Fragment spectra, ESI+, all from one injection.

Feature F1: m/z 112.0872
56.9653 5
68.0499 3
70.0291 3
70.0655 5 C4H8N+ (CH2N2 lost)
79.0181 5
83.0606 8 C4H7N2+ (CH3N lost)
95.0241 5
95.0605 100 C5H7N2+ (NH3 lost)
96.0638 6
112.0872 28 C5H10N3+ precursor
Call: Ion formula C5H10N3+; adduct and structure open. Likely class: Organonitrogen compounds. May be an in-source fragment. Confidence 1.00. RT = 0.3 min

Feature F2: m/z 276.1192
72.0811 31 C4H10N+
84.0446 97 C4H6NO+
84.0810 100 C5H10N+
129.1027 33 C6H13N2O+
130.0504 48 C5H8NO3+
130.0868 37 C6H12NO2+
158.9967 28
241.0821 30 C10H13N2O5+ (H2O + NH3 lost)
258.1088 33 C10H16N3O5+ (H2O lost)
276.1197 31 C10H18N3O6+ precursor
Call: Likely formula C10H17N3O6 ([M+H]+, ion C10H18N3O6+). Likely class: Carboxylic acids and derivatives. Confidence 0.96. RT = 0.3 min.
Ranked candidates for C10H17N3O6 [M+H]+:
  Gln-Glu, NC(=O)CCC(N)C(=O)NC(CCC(=O)O)C(=O)O (0.10)
  not listed (0.90)

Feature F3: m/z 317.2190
84.0810 80 C5H10N+
86.0966 62 C5H12N+
110.0716 42 C5H8N3+
129.1027 69 C6H13N2O+
130.0868 78 C6H12NO2+
137.0464 76
143.1184 94 C7H15N2O+
147.1133 100 C6H15N2O2+
204.1349 36 C8H18N3O3+
317.2187 68 C14H29N4O4+ precursor
Call: Level 3: related to the [M+H]+ ion of isoleucylisoleucyllysine, CCC(C)C(N)C(=O)NC(C(=O)NC(CCCCN)C(=O)O)C(C)CC, with -C4H8 (-56.0626 Da). Ion C14H29N4O4+, neutral C14H28N4O4. The formula is firmer than the structure. RT = 0.3 min

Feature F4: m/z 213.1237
70.0655 100 C4H8N+
72.0811 23 C4H10N+
84.0810 27 C5H10N+
86.0966 13 C5H12N+
110.0716 23
116.0710 28 C5H10NO2+ (C5H7NO lost)
172.9527 11
179.0820 15 C9H11N2O2+ (CH6O lost)
197.0929 19 C9H13N2O3+ (CH4 lost)
213.1240 60 C10H17N2O3+ precursor
Call: Ion formula C10H17N2O3+; adduct and structure open. Likely class: Carboxylic acids and derivatives. Confidence 1.00. RT = 0.3 min

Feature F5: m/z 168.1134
84.9598 8
95.0605 100 C5H7N2+ (C3H7NO lost)
100.0245 13
110.0089 9
112.0872 24 C5H10N3+ (C3H4O lost)
128.0197 71
146.0303 15
150.1029 15 C8H12N3+ (H2O lost)
152.0709 17
168.1134 28 C8H14N3O+ precursor
Call: Likely formula C8H13N3O ([M+H]+, ion C8H14N3O+). Likely class: Azoles. Confidence 0.97. RT = 0.4 min.
Ranked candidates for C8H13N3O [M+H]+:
  N-[2-(1H-imidazol-5-yl)ethyl]propanamide, CCC(=O)NCCc1cnc[nH]1 (in silico) (0.11)
  not listed (0.89)

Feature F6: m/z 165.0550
84.9599 59
91.0543 6 C7H7+ (C2H2O3 lost)
95.0493 27 C6H7O+ (C3H2O2 lost)
100.0245 4
102.9705 5
119.0496 38 C8H7O+ (CH2O2 lost)
120.0812 4
123.0444 100 C7H7O2+ (C2H2O lost)
124.0478 8
147.0445 20 C9H7O2+ (H2O lost)
Call: Ion formula C9H9O3+; adduct and structure open. Confidence 1.00. RT = 0.4 min

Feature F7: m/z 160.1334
72.9374 20
84.9599 21
90.9478 11
98.0602 24 C5H8NO+ (C3H10O lost)
101.0599 12 C5H9O2+ (C3H9N lost)
113.9640 35
114.1281 100 C7H16N+ (CH2O2 lost)
131.9747 15
142.0867 34
160.1333 49 C8H18NO2+ precursor
Call: Ion formula C8H18NO2+; adduct and structure open. Likely class: Carboxylic acids and derivatives. Confidence 1.00. RT = 0.4 min

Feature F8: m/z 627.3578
70.0655 100 C4H8N+
84.0446 26 C4H6NO+
101.0711 44 C4H9N2O+
115.0869 21 C5H11N2O+
158.0925 26 C6H12N3O2+
175.1194 50 C6H15N4O2+
195.0772 17 C9H11N2O3+
226.1189 23 C10H16N3O3+
323.1354 15 C14H19N4O5+
627.3580 57 C26H47N10O8+ precursor
Call: Likely formula C26H46N10O8 ([M+H]+, ion C26H47N10O8+). Likely class: Polypeptides. Confidence 0.99. RT = 0.6 min

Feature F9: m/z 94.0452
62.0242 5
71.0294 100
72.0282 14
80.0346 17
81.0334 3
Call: Unknown. RT = 0.6 min

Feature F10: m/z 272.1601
70.0655 37 C4H8N+
72.0811 37 C4H10N+
84.0810 29 C5H10N+
86.0966 100 C5H12N+
116.0710 55 C5H10NO2+
129.1027 34 C6H13N2O+
157.1338 16 C8H17N2O+
171.0767 19 C7H11N2O3+
175.1194 26
272.1607 26 C12H22N3O4+ precursor
Call: Likely formula C12H21N3O4 ([M+H]+, ion C12H22N3O4+). Likely class: Carboxylic acids and derivatives. Confidence 0.93. RT = 0.7 min.
Ranked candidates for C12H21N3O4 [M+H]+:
  Gly-Val-Pro, CC(C)C(NC(=O)CN)C(=O)N1CCCC1C(=O)O (0.28)
  not listed (0.72)

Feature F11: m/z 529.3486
70.0655 45 C4H8N+
72.0811 15 C4H10N+
84.0446 20 C4H6NO+
86.0966 100 C5H12N+
101.0712 25 C4H9N2O+
116.0710 35 C5H10NO2+
175.1194 34 C6H15N4O2+
199.1813 19 C11H23N2O+
286.1515 17 C11H20N5O4+
529.3478 84 C23H45N8O6+ precursor
Call: Ion formula C23H45N8O6+; adduct and structure open. Likely class: Polypeptides. Confidence 0.97. RT = 0.7 min

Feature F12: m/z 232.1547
60.0813 9 C3H10N+
69.0703 5 C5H9+
74.0604 22 C3H8NO+
85.0286 78 C4H5O2+
86.0319 4
86.0966 100 C5H12N+
87.0999 14
132.1024 6 C6H14NO2+
173.0813 12 C8H13O4+ (C3H9N lost)
232.1546 26 C11H22NO4+ precursor
Call: CAR 4:0, C11H21NO4, [M+H]+; acylcarnitine by its class-specific fragments. RT = 0.8 min

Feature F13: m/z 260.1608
84.0446 29 C4H6NO+
84.0810 8
86.0966 100 C5H12N+
101.0712 73 C4H9N2O+
102.0552 8 C4H8NO2+
129.0663 37 C5H9N2O2+
132.1025 92 C6H14NO2+
197.1293 40 C10H17N2O2+ (CH5NO2 lost)
242.1503 7 C11H20N3O3+ (H2O lost)
243.1343 28 C11H19N2O4+ (NH3 lost)
Call: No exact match. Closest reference: gamma-Glutamylleucine, CC(C)CC(NC(=O)CCC(N)C(=O)O)C(=O)O ([M+H]+ 261.1445), shifted by -0.9840 (+HN -O). That gives C11H21N3O4 ([M+H]+). Treat the relationship as a lead only. RT = 0.8 min

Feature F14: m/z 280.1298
72.0812 20 C4H10N+
84.0810 21 C5H10N+
86.0966 49 C5H12N+
87.0554 24 C3H7N2O+
120.0812 100 C8H10N+
175.0871 34 C10H11N2O+
177.1027 54 C10H13N2O+
200.0714 58 C12H10NO2+ (CH8N2O2 lost)
221.0923 27 C11H13N2O3+ (C2H5NO lost)
246.0764 35
Call: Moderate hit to asparaginyl-phenylalanine, NC(=O)CC(N)C(=O)NC(Cc1ccccc1)C(=O)O; C13H17N3O4 as [M+H]+. The formula is firmer than the structure. (Carboxylic acids and derivatives). RT = 0.9 min

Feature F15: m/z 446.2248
72.0812 48 C4H10N+
86.0966 12 C5H12N+
88.0395 25 C3H6NO2+
185.0564 23 C7H9N2O4+
195.0408 11 C8H7N2O4+
212.0672 15 C8H10N3O4+
213.0512 17 C8H9N2O5+
217.1550 12 C10H21N2O3+
230.0775 100 C8H12N3O5+
329.1459 11 C13H21N4O6+
Call: Likely formula C18H31N5O8 ([M+H]+, ion C18H32N5O8+). Likely class: Polypeptides. Confidence 0.98. RT = 1.0 min.
Ranked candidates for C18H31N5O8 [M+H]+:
  CC(C)C(NC(=O)C(NC(=O)C(CC(N)=O)NC(=O)C(N)CC(=O)O)C(C)C)C(=O)O (in silico) (0.18)
  not listed (0.82)

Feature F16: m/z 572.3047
70.0655 37 C4H8N+
84.0446 39 C4H6NO+
86.0966 13 C5H12N+
101.0712 100 C4H9N2O+
130.0504 15 C5H8NO3+
147.0769 27 C5H11N2O3+
157.0974 19 C7H13N2O2+
185.0927 11 C8H13N2O3+
226.1188 13 C10H16N3O3+
313.1512 13
Call: Likely formula C24H41N7O9 ([M+H]+, ion C24H42N7O9+). Likely class: Polypeptides. Confidence 0.96. RT = 1.1 min

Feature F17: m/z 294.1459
70.0655 14 C4H8N+
83.0606 12 C4H7N2+
84.0446 11 C4H6NO+
84.0810 13 C5H10N+
86.0966 100 C5H12N+
114.0666 18 C4H8N3O+
120.0812 36 C8H10N+
166.0866 12 C9H12NO2+
182.1295 34 C9H16N3O+
276.1348 14 C14H18N3O3+ (H2O lost)
Call: Likely formula C14H19N3O4 ([M+H]+, ion C14H20N3O4+). Confidence 0.92. RT = 1.1 min

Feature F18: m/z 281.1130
72.0811 17
84.0810 17
86.0966 29
88.0395 24 C3H6NO2+
120.0812 100 C8H10N+
121.0845 13
166.0867 61 C9H12NO2+
175.0871 18 C10H11N2O+
200.0715 20 C12H10NO2+ (CH7NO3 lost)
235.1082 15 C12H15N2O3+ (CH2O2 lost)
Call: C13H16N2O5, [M+H]+: Asp-Phe or an isomer (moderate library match). NC(CC(=O)O)C(O)=NC(Cc1ccccc1)C(=O)O. Belongs to Carboxylic acids and derivatives. RT = 1.1 min

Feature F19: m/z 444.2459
70.0655 100 C4H8N+
72.0811 56 C4H10N+
86.0966 44 C5H12N+
167.0820 14 C8H11N2O2+
171.1494 18 C9H19N2O+
184.1087 12 C8H14N3O2+
199.1449 15 C10H19N2O2+
212.1035 45 C9H14N3O3+
247.1290 16 C10H19N2O5+
444.2461 13 C19H34N5O7+ precursor
Call: Likely formula C19H33N5O7 ([M+H]+, ion C19H34N5O7+). Confidence 0.98. RT = 1.3 min

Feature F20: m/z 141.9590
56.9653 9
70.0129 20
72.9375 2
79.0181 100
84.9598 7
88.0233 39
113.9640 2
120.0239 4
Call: Unknown. RT = 1.3 min

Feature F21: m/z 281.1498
70.0655 2 C4H8N+
72.0811 3 C4H10N+
84.0809 5 C5H10N+
86.0966 10 C5H12N+
120.0812 6 C8H10N+
129.1027 3 C6H13N2O+
147.0921 33 C9H11N2+
148.0954 3
195.1135 5 C10H15N2O2+ (C4H6O2 lost)
281.1499 100 C14H21N2O4+ precursor
Call: Best ion formula, uncertain: C14H21N2O4+. Confidence 0.82. RT = 1.4 min

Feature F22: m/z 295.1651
70.0654 8 C4H8N+
86.0966 68 C5H12N+
120.0811 35 C8H10N+
136.0762 100 C8H10NO+
137.0796 8
175.1194 9
177.1027 16 C10H13N2O+
191.1184 15
272.1719 15
295.1650 8 C15H23N2O4+ precursor
Call: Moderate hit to H-Tyr-Leu-OH, CC(C)CC(NC(=O)C(N)Cc1ccc(O)cc1)C(=O)O; C15H22N2O4 as [M+H]+. The formula is firmer than the structure. (Organic acids and derivatives > Carboxylic acids and derivatives). RT = 1.4 min

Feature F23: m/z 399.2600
70.0655 57 C4H8N+
72.0811 18 C4H10N+
84.0809 4 C5H10N+
86.0966 22 C5H12N+
110.0715 5 C5H8N3+
156.0769 3
185.1654 11 C10H21N2O+
187.1083 100 C8H15N2O3+
188.1118 9
213.1602 3
Call: Likely formula C19H34N4O5 ([M+H]+, ion C19H35N4O5+). Likely class: Polypeptides. Confidence 0.99. RT = 1.4 min.
Ranked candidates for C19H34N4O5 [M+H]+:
  CC(C)CC(N)C(=O)NC(C(=O)N1CCCC1C(=O)NC(C)C(=O)O)C(C)C (in silico) (0.06)
  CCC(C)C(N)C(=O)NC(C(=O)N1CCCC1C(=O)NC(C)C(=O)O)C(C)C (in silico) (0.04)
  CCC(C)C(NC(=O)C(N)C(C)C)C(=O)N1CCCC1C(=O)NC(C)C(=O)O (in silico) (0.04)
  not listed (0.86)

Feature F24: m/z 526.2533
60.0449 21 C2H6NO+
86.0966 100 C5H12N+
136.0763 68 C8H10NO+
145.0612 20 C5H9N2O3+
165.0549 21 C9H9O3+
182.0818 86 C9H12NO3+
183.1135 20 C9H15N2O2+
193.0980 17 C10H13N2O2+
239.1028 31 C11H15N2O4+
326.1352 22 C14H20N3O6+
Call: Likely formula C23H35N5O9 ([M+H]+, ion C23H36N5O9+). Likely class: Polypeptides. Confidence 0.94. RT = 1.5 min.
Ranked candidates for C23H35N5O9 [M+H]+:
  CC(C)CC(N)C(=O)NC(CO)C(=O)NC(CO)C(=O)NCC(=O)NC(Cc1ccc(O)cc1)C(=O)O (in silico) (0.21)
  not listed (0.79)

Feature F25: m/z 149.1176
56.0500 3
57.0340 3
59.0497 80 C3H7O+ (C4H10O2 lost)
60.0530 2
73.0651 100 C4H9O+ (C3H8O2 lost)
74.0685 5
87.0042 14
104.0530 4
113.9640 5
131.9747 3
Call: Likely formula C7H16O3 ([M+H]+, ion C7H17O3+). Likely class: Organooxygen compounds. Confidence 0.94. RT = 1.6 min.
Ranked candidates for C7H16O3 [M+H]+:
  1-(1-methoxypropan-2-yloxy)propan-2-ol, COCC(C)OCC(C)O (0.13)
  2-(2-methoxypropoxy)propan-1-ol, COC(C)COC(C)CO (0.05)
  not listed (0.82)

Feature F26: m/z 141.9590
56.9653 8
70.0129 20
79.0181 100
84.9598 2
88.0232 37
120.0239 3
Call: No annotation. RT = 1.6 min

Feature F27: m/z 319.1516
72.0811 16 C4H10N+
86.0966 12 C5H12N+
159.1129 43 C7H15N2O2+
231.0766 11 C12H11N2O3+ (C2H8N4 lost)
259.1192 22 C13H15N4O2+ (CH4N2O lost)
277.1297 100 C13H17N4O3+ (CH2N2 lost)
278.1334 15
302.1250 54 C14H16N5O3+ (NH3 lost)
303.1285 9
319.1515 73 C14H19N6O3+ precursor
Call: Best ion formula, uncertain: C14H19N6O3+. Confidence 0.77. RT = 1.7 min

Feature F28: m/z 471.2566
70.0655 100 C4H8N+
84.0446 26 C4H6NO+
101.0712 52 C4H9N2O+
195.0772 28 C9H11N2O3+
226.1188 28 C10H16N3O3+
242.1501 43 C11H20N3O3+
243.1342 36 C11H19N2O4+
306.1087 20
323.1354 18 C14H19N4O5+
357.2135 29 C16H29N4O5+
Call: Likely formula C20H34N6O7 ([M+H]+, ion C20H35N6O7+). Confidence 1.00. RT = 1.7 min.
Ranked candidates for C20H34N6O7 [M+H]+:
  CC(C)CC(NC(=O)C(CCC(N)=O)NC(=O)C1CCCN1C(=O)C(N)CC(N)=O)C(=O)O (in silico) (0.09)
  CCC(C)C(NC(=O)C(CCC(N)=O)NC(=O)C1CCCN1C(=O)C(N)CC(N)=O)C(=O)O (in silico) (0.04)
  not listed (0.87)

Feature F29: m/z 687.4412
70.0655 8 C4H8N+
72.0811 19 C4H10N+
86.0966 100 C5H12N+
129.1027 15 C6H13N2O+
130.0868 9 C6H12NO2+
147.1133 18 C6H15N2O2+
173.1290 9 C8H17N2O2+
201.1244 8 C9H17N2O3+
242.1502 21 C11H20N3O3+
687.4413 8 C31H59N8O9+ precursor
Call: Likely formula C31H58N8O9 ([M+H]+, ion C31H59N8O9+). Likely class: Carboxylic acids and derivatives. Confidence 0.92. RT = 1.8 min.
Ranked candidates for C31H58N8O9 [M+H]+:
  CCC(C)C(N)C(=O)NC(CCC(N)=O)C(=O)NC(C(=O)NC(C(=O)NC(C(=O)NC(CCCCN)C(=O)O)C(C)C)C(C)O)C(C)C (in silico) (0.10)
  not listed (0.90)

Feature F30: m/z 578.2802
70.0655 24 C4H8N+
72.0811 14 C4H10N+
84.0810 14 C5H10N+
86.0966 25 C5H12N+
138.0531 17 C5H9NNaO2+
294.1426 15 C12H21N3NaO4+
334.1743 14 C15H25N3NaO4+
338.1689 18
481.2271 26 C20H34N4NaO8+ (C5H7NO lost)
578.2801 100 C25H41N5NaO9+ precursor
Call: Likely formula C25H41N5O9 ([M+Na]+, ion C25H41N5NaO9+). Confidence 0.91. RT = 1.8 min

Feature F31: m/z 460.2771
72.0811 5 C4H10N+
86.0965 100 C5H12N+
133.0612 30 C4H9N2O3+
142.1230 5 C8H16NO+
187.1446 20 C9H19N2O2+
197.1292 18 C10H17N2O2+
215.1392 13 C10H19N2O3+
229.1185 8 C10H17N2O4+
246.1450 25 C10H20N3O4+
310.2126 10 C16H28N3O3+
Call: Likely formula C20H37N5O7 ([M+H]+, ion C20H38N5O7+). Confidence 0.99. RT = 1.8 min

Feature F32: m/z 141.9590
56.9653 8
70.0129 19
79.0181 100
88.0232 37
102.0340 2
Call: Unknown. RT = 1.8 min

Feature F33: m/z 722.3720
70.0655 100 C4H8N+
74.0604 11 C3H8NO+
86.0966 27 C5H12N+
98.0602 7 C5H8NO+
141.1028 30 C7H13N2O+
169.0974 35 C8H13N2O2+
183.1498 20 C10H19N2O+
211.1446 20 C11H19N2O2+
226.1188 25 C10H16N3O3+
309.1561 11
Call: Likely formula C33H51N7O11 ([M+H]+, ion C33H52N7O11+). Likely class: Polypeptides. Confidence 0.91. RT = 1.9 min.
Ranked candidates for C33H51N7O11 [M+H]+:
  CC(C)CC(N)C(=O)N1CCCC1C(=O)NC(C)C(=O)NCC(=O)NC(C(=O)NC(C(=O)NC(Cc1ccc(O)cc1)C(=O)O)C(C)O)C(C)O (in silico) (0.16)
  not listed (0.84)

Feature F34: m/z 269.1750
95.0856 28 C7H11+
107.0857 28 C8H11+
133.1016 31 C10H13+
135.0809 34 C9H11O+
173.1329 28 C13H17+ (C2H8O4 lost)
179.1071 37
191.1436 31 C13H19O+ (C2H6O3 lost)
233.1538 58 C15H21O2+ (2 H2O lost)
251.1643 36 C15H23O3+ (H2O lost)
269.1749 100 C15H25O4+ precursor
Call: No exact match. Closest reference: Dihydroartemisinin, CC1CCC2C(C)C(O)OC3OC4(C)CCC1C32OO4 ([M+H-H2O]+ 267.1591), shifted by +2.0157 (+H2). That gives C15H25O4+. The formula is firmer than the structure. RT = 1.9 min

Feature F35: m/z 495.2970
84.0809 20 C5H10N+
98.0966 10 C6H12N+
100.0758 27 C5H10NO+
112.1123 31 C7H14N+
129.1390 9 C7H17N2+
155.1181 23 C8H15N2O+
225.0912 12 C15H13O2+
452.2546 9 C26H34N3O4+ (C2H5N lost)
466.2702 21 C27H36N3O4+ (CH3N lost)
495.2970 100 C28H39N4O4+ precursor
Call: Likely formula C28H38N4O4 ([M+H]+, ion C28H39N4O4+). Likely class: Macrolactams. Confidence 0.95. RT = 2.0 min.
Ranked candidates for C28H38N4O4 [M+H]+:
  O=C1CC2NCCCNCCCCN(CCCN1)C(=O)CCc1ccc(O)c(c1)Oc1ccc2cc1 (in silico) (0.17)
  O=C1CC2NCCCNCCCCN(CCCN1)C(=O)C(Cc1ccc(O)cc1)c1cc2ccc1O (in silico) (0.03)
  not listed (0.80)

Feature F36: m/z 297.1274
56.0500 43 C3H6N+
61.0111 12 C2H5S+
70.0655 7 C4H8N+
84.0810 10 C5H10N+
86.0966 20 C5H12N+
104.0530 100 C4H10NS+
110.0716 9
120.0812 15 C8H10N+
166.0865 15 C9H12NO2+
218.1543 19
Call: [M+H]+ of C14H20N2O3S. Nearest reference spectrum H-Met-Phe-OH, c1(CC(NC(=O)C(N)CCSC)C(=O)O)ccccc1; the fit is partial, so an isomer is as likely. Belongs to Organic acids and derivatives / Carboxylic acids and derivatives. RT = 2.0 min

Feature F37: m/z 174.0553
86.0966 10
88.0217 5
128.0499 2
130.0326 4
132.0449 4 C8H6NO+ (C2H2O lost)
132.1024 2
146.0605 100 C9H8NO+ (CO lost)
147.0638 12
Call: Ion formula C10H8NO2+; adduct and structure open. Confidence 0.99. RT = 2.1 min.
Ranked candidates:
  N-Phenylmaleimide, O=C1C=CC(=O)N1c1ccccc1 as [M+H]+ (0.09)
  (2-oxo-2,3-dihydro-1H-indol-3-yl)acetic acid, O=C(O)CC1C(O)=Nc2ccccc21 as [M+H-H2O]+ (0.06)
  not listed (0.85)

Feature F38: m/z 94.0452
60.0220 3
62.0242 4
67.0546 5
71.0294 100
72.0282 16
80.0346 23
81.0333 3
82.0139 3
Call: Unknown. RT = 2.1 min

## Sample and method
Species: Mus musculus
Acquired on: Q-Exactive
Material: feces
Genotype: Apoe knockout
Study: ApoEKO IHC mousegut
